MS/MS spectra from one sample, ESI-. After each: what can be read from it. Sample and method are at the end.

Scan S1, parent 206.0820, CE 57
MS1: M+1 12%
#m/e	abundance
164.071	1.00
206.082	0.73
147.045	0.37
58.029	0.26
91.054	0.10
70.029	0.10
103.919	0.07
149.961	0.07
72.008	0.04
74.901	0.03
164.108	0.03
[M-H]-, C11H13NO3, CC(=O)NC(Cc1ccccc1)C(=O)O, N-acetylphenylalanine [level 2] No standard was run, so an isomer is possible. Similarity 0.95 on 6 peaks. Eluted at 43 s.
Peaks: 206.082 C11H12NO3- precursor; 164.071 C9H10NO2- loss of C2H2O; 147.045 C9H7O2- (piece *C(Cc1ccccc1)C(=O)O); 91.054 C7H7- (piece *Cc1ccccc1); 72.008 C2H2NO2-; 70.029 C3H4NO-; 58.029 C2H4NO-

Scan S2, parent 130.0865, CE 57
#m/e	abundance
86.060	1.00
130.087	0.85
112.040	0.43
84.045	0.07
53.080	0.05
Composition C6H12NO2-; not identified further. Estimated probability 0.91. Eluted at 44 s.
Peaks: 130.087 C6H12NO2- precursor; 86.060 C4H8NO- loss of C2H4O; 84.045 C4H6NO- loss of C2H6O

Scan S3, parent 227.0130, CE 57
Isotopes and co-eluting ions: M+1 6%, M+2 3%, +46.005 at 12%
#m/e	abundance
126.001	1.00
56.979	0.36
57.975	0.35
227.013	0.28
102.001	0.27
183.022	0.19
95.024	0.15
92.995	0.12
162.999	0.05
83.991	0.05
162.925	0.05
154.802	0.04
Likely formula C8H8N2O4S ([M-H]-, ion C8H7N2O4S-). Estimated probability 0.96. Eluted at 44 s.
Peaks: 227.013 C8H7N2O4S- precursor; 183.022 C7H7N2O2S- loss of CO2; 126.001 C5H4NOS-; 102.001 C3H4NOS-; 95.024 C4H3N2O-; 83.991 C3H2NS-; 57.975 CNS-; 56.979 C2HS-

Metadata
Mass spectrometer: Thermo Q Exactive HF hybrid Orbitrap
Treatment: Clonidinehydrochloride
Run type: medium control
Dose: 20 µM
Material: bacterial growth medium
Medium: Brain Heart Infusion
This injection: sample source: bacterial growth media
Project: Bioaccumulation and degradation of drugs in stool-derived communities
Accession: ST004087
